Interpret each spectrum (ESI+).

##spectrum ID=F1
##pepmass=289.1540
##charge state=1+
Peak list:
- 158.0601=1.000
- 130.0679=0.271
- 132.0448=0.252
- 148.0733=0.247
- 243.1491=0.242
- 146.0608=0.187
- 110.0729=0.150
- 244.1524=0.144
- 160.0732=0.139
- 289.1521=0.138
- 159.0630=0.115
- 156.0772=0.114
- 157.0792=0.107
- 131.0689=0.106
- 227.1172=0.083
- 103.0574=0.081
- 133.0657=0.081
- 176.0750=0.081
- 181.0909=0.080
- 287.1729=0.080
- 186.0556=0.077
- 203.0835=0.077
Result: Ion C16H21N2O3+, likely [M+H]+ of C16H20N2O3; structure open. Confidence 0.91. Retention time: 166 s.
Peak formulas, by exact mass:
  132.0448 C8H6NO+
  146.0608 C9H8NO+
  158.0601 C10H8NO+
  186.0556 C11H8NO2+
  227.1172 C14H15N2O+
  243.1491 C15H19N2O+
  289.1521 C16H21N2O3+ (precursor)
Structure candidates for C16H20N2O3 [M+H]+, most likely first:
  3-methyl-2-[(1-methylindole-6-carbonyl)amino]pentanoic acid, CCC(C)C(NC(=O)c1ccc2ccn(C)c2c1)C(=O)O 21%
  4-methyl-2-[(1-methylindole-6-carbonyl)amino]pentanoic acid, CC(C)CC(NC(=O)c1ccc2ccn(C)c2c1)C(=O)O 4%
  4-methyl-2-[(1-methylindole-5-carbonyl)amino]pentanoic acid, CC(C)CC(NC(=O)c1ccc2c(ccn2C)c1)C(=O)O 4%
  COC(=O)C(NC(=O)c1ccc2ccn(C)c2c1)C(C)C 3%
  something else 68%

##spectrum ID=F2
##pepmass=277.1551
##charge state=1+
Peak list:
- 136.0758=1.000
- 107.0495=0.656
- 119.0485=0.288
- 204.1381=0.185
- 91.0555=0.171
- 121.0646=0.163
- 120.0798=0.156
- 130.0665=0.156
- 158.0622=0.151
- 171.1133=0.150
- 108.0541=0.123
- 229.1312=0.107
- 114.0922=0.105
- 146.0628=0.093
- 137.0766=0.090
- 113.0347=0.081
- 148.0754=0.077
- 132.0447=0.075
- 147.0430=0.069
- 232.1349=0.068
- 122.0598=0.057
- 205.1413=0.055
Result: Level 3: C15H20N2O3 | [M+H]+ | Cyclo(Tyr-Leu) or isomer | CC(C)CC1NC(=O)C(Cc2ccc(O)cc2)NC1=O. Retention time: 156 s.
Peak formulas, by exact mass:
  107.0495 C7H7O+
  113.0347 C4H5N2O2+
  119.0485 C8H7O+
  121.0646 C8H9O+
  136.0758 C8H10NO+
  147.0430 C9H7O2+
  148.0754 C9H10NO+
  171.1133 C8H15N2O2+
  204.1381 C13H18NO+

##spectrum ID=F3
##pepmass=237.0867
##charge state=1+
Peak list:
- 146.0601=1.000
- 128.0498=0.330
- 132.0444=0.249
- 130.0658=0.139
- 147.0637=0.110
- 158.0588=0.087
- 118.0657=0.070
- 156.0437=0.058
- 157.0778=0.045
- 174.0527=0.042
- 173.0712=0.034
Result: Ion C11H13N2O4+, likely [M+H]+ of C11H12N2O4; structure open. Confidence 0.97. Retention time: 24 s.
Peak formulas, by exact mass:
  118.0657 C8H8N+
  128.0498 C9H6N+
  130.0658 C9H8N+
  132.0444 C8H6NO+
  146.0601 C9H8NO+
  156.0437 C10H6NO+
  158.0588 C10H8NO+
Structure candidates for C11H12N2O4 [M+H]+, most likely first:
  3-(3-hydroxy-2-oxo-2,3-dihydro-1H-indol-3-yl)-alanine, NC(CC1(O)C(=O)Nc2ccccc21)C(=O)O 31%
  O=C(O)C1CC2c3ccccc3N(O)C2(O)N1 11%
  2-amino-3-(3,4-dihydroxyindol-3-yl)propanoic acid, NC(CC1(O)C=Nc2cccc(O)c21)C(=O)O 4%
  something else 54%

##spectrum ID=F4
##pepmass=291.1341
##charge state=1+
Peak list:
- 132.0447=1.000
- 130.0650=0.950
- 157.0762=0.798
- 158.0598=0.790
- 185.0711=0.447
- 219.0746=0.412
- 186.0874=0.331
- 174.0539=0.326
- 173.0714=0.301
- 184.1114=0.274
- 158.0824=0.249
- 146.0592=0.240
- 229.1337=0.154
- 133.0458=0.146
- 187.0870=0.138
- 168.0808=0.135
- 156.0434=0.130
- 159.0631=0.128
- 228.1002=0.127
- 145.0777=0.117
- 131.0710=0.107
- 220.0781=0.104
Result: Ion C15H19N2O4+, likely [M+H]+ of C15H18N2O4; structure open. Confidence 0.93. Retention time: 205 s.
Peak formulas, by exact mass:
  130.0650 C9H8N+
  132.0447 C8H6NO+
  146.0592 C9H8NO+
  156.0434 C10H6NO+
  157.0762 C10H9N2+
  158.0598 C10H8NO+
  168.0808 C12H10N+
  173.0714 C10H9N2O+
  174.0539 C10H8NO2+
  184.1114 C13H14N+
  185.0711 C11H9N2O+
  187.0870 C11H11N2O+
  229.1337 C14H17N2O+

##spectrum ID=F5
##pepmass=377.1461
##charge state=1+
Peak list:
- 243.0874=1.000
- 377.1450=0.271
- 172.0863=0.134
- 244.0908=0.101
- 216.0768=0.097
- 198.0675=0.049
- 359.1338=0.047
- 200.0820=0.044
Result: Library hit: Riboflavin; C17H20N4O6; [M+H]+; Cc1cc2nc3c(O)nc(=O)nc-3n(CC(O)C(O)C(O)CO)c2cc1C. Retention time: 166 s.
Peak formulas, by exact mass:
  172.0863 C10H10N3+
  200.0820 C11H10N3O+
  243.0874 C12H11N4O2+ (*n1c2nc(=O)nc(O)c-2nc2cc(C)c(C)cc21)
  359.1338 C17H19N4O5+
  377.1450 C17H21N4O6+ (precursor)

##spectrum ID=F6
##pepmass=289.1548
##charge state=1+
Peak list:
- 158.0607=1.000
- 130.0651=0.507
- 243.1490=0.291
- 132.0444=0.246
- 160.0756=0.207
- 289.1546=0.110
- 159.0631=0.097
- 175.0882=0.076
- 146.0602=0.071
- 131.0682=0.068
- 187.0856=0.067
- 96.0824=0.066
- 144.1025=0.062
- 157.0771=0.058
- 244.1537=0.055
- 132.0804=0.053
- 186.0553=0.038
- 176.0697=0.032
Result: Ion C16H21N2O3+, likely [M+H]+ of C16H20N2O3; structure open. Confidence 0.98. Retention time: 172 s.
Peak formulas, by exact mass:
  130.0651 C9H8N+
  132.0444 C8H6NO+
  132.0804 C9H10N+
  144.1025 C7H14NO2+
  146.0602 C9H8NO+
  158.0607 C10H8NO+
  160.0756 C10H10NO+
  187.0856 C11H11N2O+
  243.1490 C15H19N2O+
  289.1546 C16H21N2O3+ (precursor)
Structure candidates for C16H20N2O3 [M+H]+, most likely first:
  CC(C)CC1NC(C(=O)O)CC12C(=O)Nc1ccccc12 (in silico) 18%
  something else 82%

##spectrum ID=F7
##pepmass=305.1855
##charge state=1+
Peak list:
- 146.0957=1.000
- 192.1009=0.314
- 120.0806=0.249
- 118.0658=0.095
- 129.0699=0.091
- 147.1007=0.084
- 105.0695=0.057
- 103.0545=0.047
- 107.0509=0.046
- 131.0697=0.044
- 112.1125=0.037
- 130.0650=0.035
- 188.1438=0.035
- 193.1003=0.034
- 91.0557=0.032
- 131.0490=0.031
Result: Ion C17H25N2O3+, likely [M+H]+ of C17H24N2O3; structure open. Confidence 0.91. Retention time: 211 s.
Peak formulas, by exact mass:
  103.0545 C8H7+
  105.0695 C8H9+
  118.0658 C8H8N+
  120.0806 C8H10N+
  129.0699 C10H9+
  131.0697 C6H11O3+
  146.0957 C10H12N+
  192.1009 C11H14NO2+
Structure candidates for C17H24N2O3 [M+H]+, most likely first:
  CC(NC(Cc1ccccc1)C(=O)O)C(=O)NC1CCCC1 (in silico) 18%
  something else 82%

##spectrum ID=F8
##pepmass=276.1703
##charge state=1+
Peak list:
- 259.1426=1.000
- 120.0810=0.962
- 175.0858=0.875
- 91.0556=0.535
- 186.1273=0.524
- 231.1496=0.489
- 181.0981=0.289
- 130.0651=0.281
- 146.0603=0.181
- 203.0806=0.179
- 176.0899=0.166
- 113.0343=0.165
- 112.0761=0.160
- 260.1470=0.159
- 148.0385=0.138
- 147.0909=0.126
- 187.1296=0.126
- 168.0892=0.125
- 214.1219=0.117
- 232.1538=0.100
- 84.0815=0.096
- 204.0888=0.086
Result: The ion is C15H22N3O2+. Confidence 1.00. Retention time: 38 s.
Peak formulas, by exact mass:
  84.0815 C5H10N+
  112.0761 C6H10NO+
  113.0343 C4H5N2O2+
  120.0810 C8H10N+
  130.0651 C9H8N+
  146.0603 C9H8NO+
  147.0909 C9H11N2+
  148.0385 C8H6NO2+
  168.0892 C8H12N2O2+•
  175.0858 C10H11N2O+
  186.1273 C13H16N+
  203.0806 C11H11N2O2+
  214.1219 C14H16NO+
  231.1496 C14H19N2O+
  259.1426 C15H19N2O2+
Structure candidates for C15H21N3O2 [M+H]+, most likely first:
  3-(4-aminobutyl)-6-benzylpiperazine-2,5-dione, NCCCCC1NC(=O)C(Cc2ccccc2)NC1=O 41%
  something else 59%

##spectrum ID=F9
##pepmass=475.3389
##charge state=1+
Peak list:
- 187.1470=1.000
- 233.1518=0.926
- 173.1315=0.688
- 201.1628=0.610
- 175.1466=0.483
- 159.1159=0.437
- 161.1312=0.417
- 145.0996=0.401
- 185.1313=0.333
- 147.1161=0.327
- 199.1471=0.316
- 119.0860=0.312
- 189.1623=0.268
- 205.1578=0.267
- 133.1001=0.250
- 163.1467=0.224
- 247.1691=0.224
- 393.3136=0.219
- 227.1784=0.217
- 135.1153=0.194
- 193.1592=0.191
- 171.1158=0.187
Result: Ion C29H47O5+, likely [M+H]+ of C29H46O5; structure open. Confidence 0.92. Retention time: 318 s.
Peak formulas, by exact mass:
  119.0860 C9H11+
  133.1001 C10H13+
  147.1161 C11H15+
  159.1159 C12H15+
  171.1158 C13H15+
  173.1315 C13H17+
  185.1313 C14H17+
  187.1470 C14H19+
  193.1592 C13H21O+
  199.1471 C15H19+
  201.1628 C15H21+
  205.1578 C14H21O+
  227.1784 C17H23+
  247.1691 C16H23O2+
  393.3136 C28H41O+

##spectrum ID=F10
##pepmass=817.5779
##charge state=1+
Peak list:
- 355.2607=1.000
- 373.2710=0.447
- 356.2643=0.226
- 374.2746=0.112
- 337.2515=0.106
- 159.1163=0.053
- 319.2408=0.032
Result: Ion formula probably C48H81O10+. Confidence 0.72. Retention time: 289 s.
Peak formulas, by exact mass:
  159.1163 C12H15+
  337.2515 C24H33O+
  355.2607 C24H35O2+
Structure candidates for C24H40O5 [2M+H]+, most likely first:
  cholic acid, CC(CCC(=O)O)C1CCC2C3C(O)CC4CC(O)CCC4(C)C3CC(O)C12C 30%
  something else 70%

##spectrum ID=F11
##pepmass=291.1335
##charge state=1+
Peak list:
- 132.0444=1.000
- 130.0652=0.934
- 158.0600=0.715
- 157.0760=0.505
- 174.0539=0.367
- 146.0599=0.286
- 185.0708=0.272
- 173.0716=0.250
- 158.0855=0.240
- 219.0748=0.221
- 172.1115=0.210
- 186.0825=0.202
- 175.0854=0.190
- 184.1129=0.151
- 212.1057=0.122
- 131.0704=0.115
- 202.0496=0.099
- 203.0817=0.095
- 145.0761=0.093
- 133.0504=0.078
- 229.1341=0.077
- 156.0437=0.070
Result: Ion C15H19N2O4+, likely [M+H]+ of C15H18N2O4; structure open. Confidence 0.94. Retention time: 206 s.
Peak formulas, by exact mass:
  130.0652 C9H8N+
  132.0444 C8H6NO+
  145.0761 C9H9N2+
  146.0599 C9H8NO+
  156.0437 C10H6NO+
  157.0760 C10H9N2+
  158.0600 C10H8NO+
  172.1115 C12H14N+
  173.0716 C10H9N2O+
  174.0539 C10H8NO2+
  175.0854 C10H11N2O+
  185.0708 C11H9N2O+
  202.0496 C11H8NO3+
  203.0817 C11H11N2O2+
  212.1057 C14H14NO+
  229.1341 C14H17N2O+

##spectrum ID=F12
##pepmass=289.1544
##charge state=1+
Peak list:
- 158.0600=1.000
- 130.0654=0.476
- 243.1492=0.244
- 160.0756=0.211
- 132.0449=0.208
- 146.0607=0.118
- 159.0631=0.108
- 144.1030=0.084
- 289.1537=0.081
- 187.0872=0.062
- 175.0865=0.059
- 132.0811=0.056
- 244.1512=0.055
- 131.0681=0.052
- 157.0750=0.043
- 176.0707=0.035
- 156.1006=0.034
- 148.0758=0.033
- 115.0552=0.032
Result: Ion C16H21N2O3+, likely [M+H]+ of C16H20N2O3; structure open. Confidence 0.99. Retention time: 196 s.
Peak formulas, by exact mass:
  130.0654 C9H8N+
  132.0449 C8H6NO+
  132.0811 C9H10N+
  146.0607 C9H8NO+
  157.0750 C10H9N2+
  158.0600 C10H8NO+
  160.0756 C10H10NO+
  175.0865 C10H11N2O+
  187.0872 C11H11N2O+
  243.1492 C15H19N2O+
  289.1537 C16H21N2O3+ (precursor)
Structure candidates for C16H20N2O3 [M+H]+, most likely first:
  CC(C)CC1NC(C(=O)O)CC12C(=O)Nc1ccccc12 (in silico) 18%
  something else 82%

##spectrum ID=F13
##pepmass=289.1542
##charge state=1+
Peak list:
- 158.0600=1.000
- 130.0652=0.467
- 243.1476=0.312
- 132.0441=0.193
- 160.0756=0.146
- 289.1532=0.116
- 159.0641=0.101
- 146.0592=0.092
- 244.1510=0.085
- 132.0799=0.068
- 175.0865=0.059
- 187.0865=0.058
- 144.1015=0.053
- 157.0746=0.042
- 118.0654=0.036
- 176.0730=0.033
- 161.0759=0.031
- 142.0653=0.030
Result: Ion C16H21N2O3+, likely [M+H]+ of C16H20N2O3; structure open. Confidence 0.99. Retention time: 193 s.
Peak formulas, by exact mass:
  130.0652 C9H8N+
  132.0441 C8H6NO+
  132.0799 C9H10N+
  144.1015 C7H14NO2+
  146.0592 C9H8NO+
  158.0600 C10H8NO+
  160.0756 C10H10NO+
  175.0865 C10H11N2O+
  187.0865 C11H11N2O+
  243.1476 C15H19N2O+
  289.1532 C16H21N2O3+ (precursor)
Structure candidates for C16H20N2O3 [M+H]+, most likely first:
  CC(C)CC1NC(C(=O)O)CC12C(=O)Nc1ccccc12 (in silico) 18%
  something else 82%

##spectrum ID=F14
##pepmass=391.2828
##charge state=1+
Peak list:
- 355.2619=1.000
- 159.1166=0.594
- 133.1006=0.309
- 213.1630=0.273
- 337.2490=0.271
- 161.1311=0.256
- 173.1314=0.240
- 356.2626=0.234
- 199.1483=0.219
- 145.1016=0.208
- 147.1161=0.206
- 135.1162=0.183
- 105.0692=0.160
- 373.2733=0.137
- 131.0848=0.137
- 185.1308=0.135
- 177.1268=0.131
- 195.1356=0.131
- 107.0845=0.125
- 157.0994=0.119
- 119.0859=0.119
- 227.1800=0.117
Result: Ion C24H39O4+, likely [M+H]+ of C24H38O4; structure open. Confidence 0.81. Retention time: 299 s.
Peak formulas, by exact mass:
  105.0692 C8H9+
  107.0845 C8H11+
  119.0859 C9H11+
  131.0848 C10H11+
  133.1006 C10H13+
  135.1162 C10H15+
  145.1016 C11H13+
  147.1161 C11H15+
  159.1166 C12H15+
  173.1314 C13H17+
  177.1268 C12H17O+
  199.1483 C15H19+
  213.1630 C16H21+
  227.1800 C17H23+
  355.2619 C24H35O2+
  373.2733 C24H37O3+
Structure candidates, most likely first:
  CC(CCC(=O)O)C1CCC2C3CC(=O)C4CC(O)CCC4(C)C3CCC12C as [M+H]+ 16%
  3beta,7beta-Dihydroxychol-5-en-24-oic Acid, CC(CCC(=O)O)C1CCC2C3C(O)C=C4CC(O)CCC4(C)C3CCC12C as [M+H]+ 6%
  Muricholic acid, CC(CCC(=O)O)C1CCC2C3C(O)C(O)C4CC(O)CCC4(C)C3CCC12C as [M+H-H2O]+ 4%
  12alpha-hydroxy-3-oxo-5beta-cholan-24-oate, CC(CCC(=O)O)C1CCC2C3CCC4CC(=O)CCC4(C)C3CC(O)C12C as [M+H]+ 4%
  something else 70%

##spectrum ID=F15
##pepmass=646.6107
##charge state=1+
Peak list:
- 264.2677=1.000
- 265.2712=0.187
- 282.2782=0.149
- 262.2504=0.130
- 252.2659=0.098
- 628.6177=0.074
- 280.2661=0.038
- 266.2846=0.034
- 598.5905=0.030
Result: Level 3: Cer 18:1;O2/24:2 | C42H79NO3 | [M+H]+. Retention time: 716 s.
Peak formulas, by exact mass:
  264.2677 C18H34N+
  282.2782 C18H36NO+

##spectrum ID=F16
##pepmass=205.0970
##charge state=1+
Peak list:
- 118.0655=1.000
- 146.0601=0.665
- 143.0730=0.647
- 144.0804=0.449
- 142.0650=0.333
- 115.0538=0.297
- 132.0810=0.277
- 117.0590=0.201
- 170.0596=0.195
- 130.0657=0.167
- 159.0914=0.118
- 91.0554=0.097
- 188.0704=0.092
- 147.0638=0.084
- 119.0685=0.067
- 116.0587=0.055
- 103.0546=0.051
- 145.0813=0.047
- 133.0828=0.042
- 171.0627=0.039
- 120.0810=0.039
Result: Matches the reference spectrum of Tryptophan. Formula C11H12N2O2, ion [M+H]+, structure c1cccc2[nH]cc(CC(N)C(=O)O)c12. Retention time: 48 s.
Peak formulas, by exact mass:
  115.0538 C9H7+
  118.0655 C8H8N+ (*c1c[nH]c2ccccc12)
  130.0657 C9H8N+ indolylmethyl (quinolinium)
  132.0810 C9H10N+ (*Cc1c[nH]c2ccccc12)
  142.0650 C10H8N+
  143.0730 C10H9N+•
  144.0804 C10H10N+
  146.0601 C9H8NO+
  159.0914 C10H11N2+ tryptophan immonium
  170.0596 C11H8NO+
  188.0704 C11H10NO2+

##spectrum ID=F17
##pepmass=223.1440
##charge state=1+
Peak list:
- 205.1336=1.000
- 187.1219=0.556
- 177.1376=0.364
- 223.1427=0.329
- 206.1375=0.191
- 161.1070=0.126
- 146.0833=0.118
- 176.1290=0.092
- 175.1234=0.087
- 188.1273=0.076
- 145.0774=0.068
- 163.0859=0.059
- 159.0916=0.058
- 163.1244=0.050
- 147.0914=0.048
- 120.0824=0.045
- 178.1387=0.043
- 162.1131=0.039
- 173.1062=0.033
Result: The ion is C12H19N2O2+. Confidence 1.00. Retention time: 148 s.
Peak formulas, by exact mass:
  146.0833 C9H10N2+•
  147.0914 C9H11N2+
  159.0916 C10H11N2+
  161.1070 C10H13N2+
  163.0859 C9H11N2O+
  175.1234 C11H15N2+
  177.1376 C11H17N2+
  187.1219 C12H15N2+
  205.1336 C12H17N2O+
  223.1427 C12H19N2O2+ (precursor)

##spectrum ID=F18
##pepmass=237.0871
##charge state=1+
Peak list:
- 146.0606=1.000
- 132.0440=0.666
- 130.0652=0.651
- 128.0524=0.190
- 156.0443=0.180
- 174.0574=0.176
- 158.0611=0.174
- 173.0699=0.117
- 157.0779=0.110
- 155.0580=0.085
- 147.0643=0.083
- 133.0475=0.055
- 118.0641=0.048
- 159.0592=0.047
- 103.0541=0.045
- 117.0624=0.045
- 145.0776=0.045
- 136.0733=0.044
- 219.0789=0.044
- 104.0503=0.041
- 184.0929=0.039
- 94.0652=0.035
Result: Ion C11H13N2O4+, likely [M+H]+ of C11H12N2O4; structure open. Confidence 0.93. Retention time: 104 s.
Peak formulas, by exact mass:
  103.0541 C8H7+
  118.0641 C8H8N+
  130.0652 C9H8N+
  132.0440 C8H6NO+
  146.0606 C9H8NO+
  156.0443 C10H6NO+
  173.0699 C10H9N2O+
Structure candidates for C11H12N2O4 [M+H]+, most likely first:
  3-(3-hydroxy-2-oxo-2,3-dihydro-1H-indol-3-yl)-alanine, NC(CC1(O)C(=O)Nc2ccccc21)C(=O)O 31%
  O=C(O)C1CC2c3ccccc3N(O)C2(O)N1 11%
  2-amino-3-(3,4-dihydroxyindol-3-yl)propanoic acid, NC(CC1(O)C=Nc2cccc(O)c21)C(=O)O 4%
  something else 54%

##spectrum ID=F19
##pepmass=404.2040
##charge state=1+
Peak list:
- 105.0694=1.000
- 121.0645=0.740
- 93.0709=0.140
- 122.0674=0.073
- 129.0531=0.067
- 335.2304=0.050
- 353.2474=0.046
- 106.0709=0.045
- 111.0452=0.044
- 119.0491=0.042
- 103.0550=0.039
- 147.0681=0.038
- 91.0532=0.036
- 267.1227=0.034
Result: Ion C22H30NO6+, likely [M+NH4]+ of C22H26O6; structure open. Confidence 0.97. Retention time: 317 s.
Peak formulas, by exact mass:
  105.0694 C8H9+
  119.0491 C8H7O+
  121.0645 C8H9O+
Structure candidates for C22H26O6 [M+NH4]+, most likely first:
  Cc1ccc(C2OC3COC(c4ccc(C)cc4)OC3C(C(O)CO)O2)cc1 46%
  Cc1ccc(C2OCC(C(O)C(O)C3COC(c4ccc(C)cc4)O3)O2)cc1 8%
  Cc1ccccc1C1OC2COC(c3ccccc3C)OC2C(C(O)CO)O1 5%
  Cc1ccc(C2OCC(C3OC(c4ccc(C)cc4)OC3C(O)CO)O2)cc1 5%
  something else 36%

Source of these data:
Sample origin: Mus musculus
MS platform: impact
Extract: methanol-water (1:1)
Method: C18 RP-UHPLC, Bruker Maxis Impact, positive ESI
Health: healthy
Material: caecum tissue
Project: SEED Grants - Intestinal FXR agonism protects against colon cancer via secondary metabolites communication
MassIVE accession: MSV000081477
